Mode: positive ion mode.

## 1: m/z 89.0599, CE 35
61.0288(100) [C2H5O2+ (loss of C2H4)] 70.0654(4) 70.0877(3)
57.0336(2)
What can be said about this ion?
The ion is C4H9O2+. Eluted at 2.1 min.

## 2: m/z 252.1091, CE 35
136.0623(100) [C5H6N5+ (loss of C5H8O3)] 59.0494(13) [C3H7O+ (loss of C7H7N5O2)] 101.0601(7) [C5H9O2+ (loss of C5H5N5O)]
100.0317(6) 82.9362(4)
What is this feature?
Tentative composition C10H14N5O3+. Eluted at 3.8 min.

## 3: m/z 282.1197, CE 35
150.0780(100) [C6H8N5+ (loss of C5H8O4)] 134.0966(10) [C9H12N+ (loss of C2H4N4O4)] 264.7221(6)
141.1413(6) 63.9016(6) 68.8889(6)
Which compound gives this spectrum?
The ion is C11H16N5O4+. Eluted at 4.2 min.

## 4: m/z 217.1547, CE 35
59.0495(100) [C3H7O+ (loss of C7H14N2O2)] 72.0812(95) [C4H10N+ (loss of C6H11NO3)] 69.0703(85) [C5H9+ (loss of C5H12N2O3)]
57.0703(49) [C4H9+ (loss of C6H12N2O3)] 111.1174(39) [C8H15+ (loss of C2H6N2O3)] 71.0860(30) [C5H11+ (loss of C5H10N2O3)]
55.0546(21) [C4H7+ (loss of C6H14N2O3)] 85.1017(20) [C6H13+ (loss of C4H8N2O3)] 89.0601(11) [C4H9O2+ (loss of C6H12N2O)]
184.9685(5) 83.0857(4) 73.0652(4)
155.8393(4) 128.9614(3)
Annotation?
C10H21N2O3+; most likely C10H20N2O3 as [M+H]+. No structure assigned. Class: Carboxylic acids and derivatives. Eluted at 4.3 min.

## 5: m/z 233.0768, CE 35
74.0605(100) [C3H8NO+ (loss of C5H5NO5)] 57.0339(26) [C3H5O+ (loss of C5H8N2O5)] 86.0969(24) [C5H12N+ (loss of C3HNO6)]
56.0498(18) [C3H6N+ (loss of C5H7NO6)] 132.1025(17) 141.0664(10) [C6H9N2O2+ (loss of C2H4O4)]
187.1450(9) 59.0495(7) [C3H7O+ (loss of C5H6N2O5)] 72.0448(6) [C3H6NO+ (loss of C5H7NO5)]
84.0447(5) [C4H6NO+ (loss of C4H7NO5)] 187.0722(5) [C7H11N2O4+ (loss of CH2O2)] 58.0654(4)
88.0395(3) 215.1398(3) 169.0617(2)
73.0288(2)
What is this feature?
The ion is C8H13N2O6+. Class: Carboxylic acids and derivatives. Eluted at 5.0 min.
Candidates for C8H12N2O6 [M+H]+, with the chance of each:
CC(NC(=O)C(=O)NC(C)C(=O)O)C(=O)O: 0.18
other: 0.82

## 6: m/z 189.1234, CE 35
86.0969(100) [C5H12N+ (loss of C3H5NO3)] 132.1024(39) [C6H14NO2+ (loss of C2H3NO)] 143.1184(22) [C7H15N2O+ (loss of CH2O2)]
69.0700(15) [C5H9+ (loss of C3H8N2O3)] 78.1125(11) 90.8783(10)
64.0902(10) 136.9934(10) 65.9131(9)
93.9388(9)
Identity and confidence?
C8H17N2O3+; most likely C8H16N2O3 as [M+H]+. No structure assigned. Class: Carboxylic acids and derivatives. Eluted at 5.0 min.
Candidates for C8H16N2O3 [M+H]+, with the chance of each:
Gly-Ile, CCC(C)C(NC(=O)CN)C(=O)O: 0.15
Gly-Leu, CC(C)CC(NC(=O)CN)C(=O)O: 0.12
other: 0.73

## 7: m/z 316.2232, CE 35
86.0969(100) [C5H12N+] 199.1813(38) [C11H23N2O+ (loss of C4H7NO3)] 227.1762(7) [C12H23N2O2+ (loss of C3H7NO2)]
69.0702(7) [C5H9+] 203.1397(6) [C9H19N2O3+ (loss of C6H11NO)] 284.9305(3)
164.8324(3) 71.8828(3) 268.0728(3)
50.0048(2) 80.9482(2)
What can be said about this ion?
C15H30N3O4+; most likely C15H29N3O4 as [M+H]+. No structure assigned. Class: Polypeptides. Eluted at 6.1 min.
Candidates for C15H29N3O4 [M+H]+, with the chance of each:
Ile-Ile-Ala, CCC(C)C(N)C(=O)NC(C(=O)NC(C)C(=O)O)C(C)CC: 0.09
Leu-Leu-Ala, CC(C)CC(N)C(=O)NC(CC(C)C)C(=O)NC(C)C(=O)O: 0.06
Ile-Leu-Ala, CCC(C)C(N)C(=O)NC(CC(C)C)C(=O)NC(C)C(=O)O: 0.06
Leu-Ile-Ala, CCC(C)C(NC(=O)C(N)CC(C)C)C(=O)NC(C)C(=O)O: 0.05
other: 0.74

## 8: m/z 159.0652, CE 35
81.0702(100) [C6H9+ (loss of CH2O4)] 71.0496(49) [C4H7O+ (loss of C3H4O3)] 57.0337(47) [C3H5O+ (loss of C4H6O3)]
95.0860(46) 79.0547(34) [C6H7+ (loss of CH4O4)] 104.0355(32)
62.0694(31)
Annotation?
The ion is C7H11O4+. Eluted at 7.6 min.
Candidates, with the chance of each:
4-formyloxybut-2-enyl acetate, CC(=O)OCC=CCOC=O as [M+H]+: 0.08
Glyceryl diacetate, CC(=O)OCC(CO)OC(C)=O as [M+H-H2O]+: 0.06
acetyl 3-methyl-2-oxobutanoate, CC(=O)OC(=O)C(=O)C(C)C as [M+H]+ (in silico): 0.04
other: 0.82

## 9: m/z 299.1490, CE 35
69.0339(100) [C4H5O+] 107.0861(79) [C8H11+ (loss of C7H12O6)] 135.0810(77) [C9H11O+ (loss of C6H12O5)]
129.0553(25) [C6H9O3+ (loss of C9H14O3)] 83.0494(24) [C5H7O+] 111.0443(21) [C6H7O2+ (loss of C9H16O4)]
85.0289(21) [C4H5O2+] 130.9389(19) 55.0545(19) [C4H7+]
57.0337(17) [C3H5O+] 187.0018(15) 57.0701(15) [C4H9+]
147.0658(14) [C6H11O4+ (loss of C9H12O2)] 279.1172(12) 91.0871(11)
149.1411(11) 138.1190(10) 93.9915(9)
Annotation?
C15H23O6+; most likely C15H22O6 as [M+H]+. No structure assigned. Eluted at 8.2 min.
Candidates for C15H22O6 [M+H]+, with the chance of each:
Cc1ccc(C2OCC(O)C(C(O)C(O)CO)O2)cc1C: 0.14
Cc1ccc(C2OC(CO)C(O)C(C(O)CO)O2)cc1C: 0.11
Cc1ccc(C2OCC(O)C(C(O)C(O)CO)O2)c(C)c1: 0.05
other: 0.70

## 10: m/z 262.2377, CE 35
262.2388(100) [precursor] 200.2017(52) [C12H26NO+ (loss of C2H6O2)] 88.0762(24) [C4H10NO+ (loss of C10H22O2)]
59.0495(19) [C3H7O+] 70.0656(15) [C4H8N+ (loss of C10H24O3)] 57.0703(13) [C4H9+]
102.0917(12) [C5H12NO+ (loss of C9H20O2)] 71.0858(8) [C5H11+ (loss of C9H21NO3)] 103.0757(7) [C5H11O2+ (loss of C9H21NO)]
85.1013(4) [C6H13+ (loss of C8H19NO3)] 60.0528(4) 168.8059(2)
251.7164(2) 72.0891(2) 161.0204(2)
58.0735(2) 116.0525(2)
Identity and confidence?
The ion is C14H32NO3+. Eluted at 8.2 min.

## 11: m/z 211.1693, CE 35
123.0810(100) [C8H11O+ (loss of C5H12O)] 193.1595(89) [C13H21O+ (loss of H2O)] 137.0967(68) [C9H13O+ (loss of C4H10O)]
69.0703(61) [C5H9+ (loss of C8H14O2)] 153.0917(48) [C9H13O2+ (loss of C4H10)] 109.1018(31) [C8H13+ (loss of C5H10O2)]
95.0862(31) [C7H11+ (loss of C6H12O2)] 67.0547(31) [C5H7+ (loss of C8H16O2)] 125.0968(24) [C8H13O+ (loss of C5H10O)]
81.0703(24) [C6H9+ (loss of C7H14O2)] 111.0444(21) [C6H7O2+ (loss of C7H16)] 107.0859(19) [C8H11+ (loss of C5H12O2)]
119.0860(13) 55.0545(13) [C4H7+ (loss of C9H16O2)] 193.1230(13)
71.0495(12) [C4H7O+ (loss of C9H16O)] 165.1279(11) [C11H17O+ (loss of C2H6O)] 150.9519(10)
151.1124(10) [C10H15O+ (loss of C3H8O)] 79.0546(9) [C6H7+ (loss of C7H16O2)] 109.0651(9) [C7H9O+ (loss of C6H14O)]
91.0547(9) [C7H7+ (loss of C6H16O2)] 121.1016(9) [C9H13+ (loss of C4H10O2)] 127.0756(8) [C7H11O2+ (loss of C6H12)]
97.0652(8) [C6H9O+ (loss of C7H14O)] 175.1489(7) [C13H19+ (loss of 2 H2O)] 79.0216(7)
123.1174(7) [C9H15+ (loss of C4H8O2)]
What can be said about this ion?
C13H23O2+; most likely C13H22O2 as [M+H]+. No structure assigned. Eluted at 8.9 min.

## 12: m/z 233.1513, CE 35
57.0339(100) [C3H5O+ (loss of C10H17NaO)] 233.1521(61) [precursor] 59.0496(36) [C3H7O+ (loss of C10H15NaO)]
141.0663(10) 81.0702(6) [C6H9+ (loss of C7H13NaO2)] 72.0448(5)
187.0711(5) 121.0286(5) 115.0756(4) [C6H11O2+ (loss of C7H11Na)]
190.9490(4) 149.0598(4) 199.8597(4)
Annotation?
The ion is C13H22NaO2+. Another ion of the same compound would help confirm this. Eluted at 9.2 min.

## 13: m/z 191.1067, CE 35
73.0289(100) [C3H5O2+ (loss of C9H10)] 173.0969(20) [C12H13O+ (loss of H2O)] 145.1017(11) [C11H13+ (loss of CH2O2)]
191.1073(10) [precursor] 59.0496(10) [C3H7O+ (loss of C9H8O)] 57.0702(8) [C4H9+ (loss of C8H6O2)]
130.0785(7) 105.0705(6) [C8H9+ (loss of C4H6O2)] 117.0704(3)
55.0545(3)
What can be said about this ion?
The ion is C12H15O2+. Eluted at 9.3 min.

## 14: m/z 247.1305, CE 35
247.1315(100) [precursor] 91.0548(8) [C7H7+ (loss of C6H13NaO3)] 201.1252(6) [C12H18NaO+ (loss of CH2O2)]
179.1068(5) [C11H15O2+ (loss of C2H5NaO)] 57.0701(5) [C4H9+ (loss of C9H11NaO3)] 69.8972(5)
69.9646(5) 52.8958(4) 60.9895(4)
75.8947(4) 57.9567(4)
Identity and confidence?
The ion is C13H20NaO3+. Another ion of the same compound would help confirm this. Eluted at 9.3 min.

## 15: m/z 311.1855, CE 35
209.1180(100) [C12H17O3+ (loss of C5H10O2)] 237.1130(80) [C13H17O4+ (loss of C4H10O)] 57.0702(20) [C4H9+]
255.1235(16) [C13H19O5+ (loss of C4H8)] 153.0553(14) [C8H9O3+ (loss of C9H18O2)] 111.0446(11) [C6H7O2+]
191.1073(10) [C12H15O2+ (loss of C5H12O3)] 181.1229(8) [C11H17O2+ (loss of C6H10O3)] 293.1758(7) [C17H25O4+ (loss of H2O)]
311.1862(5) [precursor] 181.0504(5) [C9H9O4+ (loss of C8H18O)] 125.0602(4) [C7H9O2+ (loss of C10H18O3)]
83.0496(4) 109.0289(3) 135.0446(2)
163.1121(2) 69.0702(2)
Which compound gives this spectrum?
C17H27O5+; most likely C17H26O5 as [M+H]+. No structure assigned. Eluted at 9.6 min.

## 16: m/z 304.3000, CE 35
304.3013(100) [precursor] 91.0549(84) [C7H7+] 212.2382(25) [C14H30N+ (loss of C7H8)]
58.0656(22) [C3H8N+]
What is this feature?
The ion is C21H38N+. Class: Benzene and substituted derivatives. Eluted at 9.6 min.

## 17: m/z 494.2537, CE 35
80.0500(100) [C5H6N+] 119.0861(30) [C9H11+] 135.0811(6) [C9H11O+]
415.2132(4) [C24H31O6+ (loss of C5H5N)]
Which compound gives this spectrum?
Precursor ion composition C29H36NO6+; no structure assigned. Eluted at 9.7 min.

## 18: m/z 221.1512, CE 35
221.1536(100) [precursor] 57.0703(62) [C4H9+ (loss of C8H13NaO2)] 165.0916(62)
67.0545(38) [C5H7+ (loss of C7H15NaO2)] 111.0808(25) [C7H11O+ (loss of C5H11NaO)] 175.1483(25)
161.0965(24) 137.0964(24) [C9H13O+ (loss of C3H9NaO)] 107.0860(22) [C8H11+ (loss of C4H11NaO2)]
105.0701(21) [C8H9+ (loss of C4H13NaO2)] 121.1016(21) [C9H13+ (loss of C3H9NaO2)] 81.0702(20) [C6H9+ (loss of C6H13NaO2)]
119.0862(20) [C9H11+ (loss of C3H11NaO2)] 193.1593(20) 109.1017(19) [C8H13+ (loss of C4H9NaO2)]
133.1017(17) [C10H13+ (loss of C2H9NaO2)] 55.0545(14) [C4H7+ (loss of C8H15NaO2)] 123.0806(14) [C8H11O+ (loss of C4H11NaO)]
108.0108(14) 91.0549(13) [C7H7+ (loss of C5H15NaO2)] 204.1132(12)
50.0130(12) 93.0702(12) [C7H9+ (loss of C5H13NaO2)]
What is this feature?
The ion is C12H22NaO2+. Another ion of the same compound would help confirm this. Eluted at 9.9 min.

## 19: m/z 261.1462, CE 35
59.0495(100) [C3H7O+] 57.0703(39) [C4H9+] 103.0759(34) [C5H11O2+ (loss of C9H11NaO)]
71.0860(28) [C5H11+ (loss of C9H11NaO3)] 85.1017(19) [C6H13+ (loss of C8H9NaO3)] 261.1471(16) [precursor]
205.1228(3) 121.1014(2) 213.7904(2)
121.0862(2)
What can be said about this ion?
The ion is C14H22NaO3+. Another ion of the same compound would help confirm this. Eluted at 10.0 min.

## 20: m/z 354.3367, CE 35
354.3387(100) [precursor] 88.0760(10) [C4H10NO+] 106.0868(6) [C4H12NO2+]
69.0703(5) [C5H9+] 70.0655(4) [C4H8N+] 67.0545(4) [C5H7+]
58.0655(3) [C3H8N+] 181.7945(3) 180.1135(3)
336.3289(3) 266.0643(3) 323.7430(3)
What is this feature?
The ion is C22H44NO2+. Eluted at 10.1 min.

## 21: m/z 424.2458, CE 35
283.2278(100) [C17H31O3+ (loss of C2H8NO4P)] 69.0702(12) [C5H9+] 83.0859(11) [C6H11+]
81.0703(8) [C6H9+] 67.0545(8) [C5H7+] 55.0545(7) [C4H7+]
135.1172(6) [C10H15+] 109.1017(6) [C8H13+] 95.0860(6) [C7H11+]
93.0702(5) [C7H9+] 97.1014(5) [C7H13+] 57.0338(5) [C3H5O+]
356.1280(4) 121.1019(4) 97.0653(4)
55.9727(4) 263.8853(4) 191.1801(3)
57.0702(3) 329.1785(3) 192.8596(3)
128.0334(3) 212.2340(3)
What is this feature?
Lipid: LPE 14:1 (C19H38NO7P, [M+H]+). Eluted at 10.1 min.

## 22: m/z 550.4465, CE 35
550.4495(100) [precursor] 256.2645(55) [C16H34NO+] 321.2073(11) [C19H29O4+]
88.0762(7) [C4H10NO+] 102.0918(5) [C5H12NO+] 57.0702(4) [C4H9+]
81.0704(4) [C6H9+] 265.1444(4) [C15H21O4+] 95.0859(3) [C7H11+]
532.4401(3) [C33H58NO4+ (loss of H2O)] 99.0444(3) [C5H7O2+] 83.0858(3) [C6H11+]
71.0858(2) [C5H11+] 67.0545(2) [C5H7+] 175.1123(2)
128.0472(2) 69.0702(2) 221.1177(2)
85.0287(2) 70.0653(2) 109.1017(2)
89.0601(2) 97.1015(1) 274.2747(1)
121.1018(1)
What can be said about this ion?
Tentative composition C33H60NO5+. Eluted at 10.2 min.

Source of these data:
Species: Vibrio cholerae
Instrument: Thermo Fusion Orbitrap
Study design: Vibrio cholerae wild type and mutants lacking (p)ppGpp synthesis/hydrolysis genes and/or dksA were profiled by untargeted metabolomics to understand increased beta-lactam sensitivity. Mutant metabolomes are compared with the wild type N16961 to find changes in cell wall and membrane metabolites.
Strain: N16961 background
Method: rp pos
Material: bacterial cells
Dataset: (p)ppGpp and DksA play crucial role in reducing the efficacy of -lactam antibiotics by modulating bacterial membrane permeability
